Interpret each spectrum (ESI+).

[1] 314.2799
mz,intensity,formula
83.0858,2,C6H11+
85.0650,1,
88.1124,3,C5H14N+
100.1123,38,C6H14N+
117.1390,2,C6H17N2+
170.1543,20,C10H20NO+
198.1492,34,C11H20NO2+
209.1654,14,
227.1761,8,C12H23N2O2+ loss of C5H13N
296.2701,4,C17H34N3O+ loss of H2O
314.2801,100,C17H36N3O2+ (precursor)
C17H36N3O2+; most likely C17H35N3O2 as [M+H]+. No structure assigned. tR 4.6 min.
Possible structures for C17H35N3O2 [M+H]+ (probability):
CCCCCNC(=O)CCCCC(=O)NCCCCCCN (in silico) (0.20)
none of these (0.80)

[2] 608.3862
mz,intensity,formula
87.0443,13,C4H7O2+
89.0599,100,C4H9O2+
131.0707,5,
133.0861,65,C6H13O3+
177.1127,20,C8H17O4+
221.1389,3,C10H21O5+
591.3571,6,
C26H54O14, [M+NH4]+: HO-PEG13-OH or an isomer (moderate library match). OCCOCCOCCOCCOCCOCCOCCOCCOCCOCCOCCOCCOCCO. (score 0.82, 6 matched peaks). tR 4.6 min.

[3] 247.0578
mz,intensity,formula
93.0700,3,C7H9+
95.0856,4,C7H11+
99.0418,17,C3H8NaO2+
105.0700,3,C8H9+
119.0858,2,C9H11+
124.0871,6,
145.1016,3,
148.1206,2,
152.1157,3,
159.1165,3,
171.0058,7,
173.0963,2,
187.1124,4,
201.0899,2,
201.1278,3,
212.1364,4,
229.1221,3,
247.0579,100,C11H12NaO5+ (precursor)
C11H12NaO5+; most likely C11H12O5 as [M+Na]+. No structure assigned. Class: Benzene and substituted derivatives. tR 4.6 min.

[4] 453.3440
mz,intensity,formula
83.0857,2,C6H11+
100.1122,26,C6H14N+
111.0442,2,C6H7O2+
127.0868,2,C6H11N2O+
128.0708,3,C6H10NO2+
139.0867,3,C7H11N2O+
140.0707,2,C7H10NO2+
182.1543,8,C11H20NO+
209.1652,26,C12H21N2O+
210.1492,23,C12H20NO2+
226.1919,9,C12H24N3O+
227.1759,2,C12H23N2O2+
228.1595,2,C12H22NO3+
326.2804,5,C18H36N3O2+
336.2283,9,C18H30N3O3+
417.3236,2,C24H41N4O2+ loss of 2 H2O
435.3337,33,C24H43N4O3+ loss of H2O
453.3444,100,C24H45N4O4+ (precursor)
Ion formula C24H45N4O4+; adduct and structure open. Class: Lactams. tR 4.6 min.

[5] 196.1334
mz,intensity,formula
109.0650,31,C7H9O+ loss of C4H9NO
109.1014,10,C8H13+ loss of C3H5NO2
113.9638,4,
136.1123,8,C9H14N+ loss of C2H4O2
137.0963,48,C9H13O+ loss of C2H5NO
154.1229,100,C9H16NO+ loss of C2H2O
196.1335,10,C11H18NO2+ (precursor)
Ion formula C11H18NO2+; adduct and structure open. tR 4.6 min.

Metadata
Acquired on: Q-Exactive
Run details: material: culture dissolved organic matter; run type: medium control; extract: filtered (DOM)
Data set: Pseudonitzschia Metabolomes
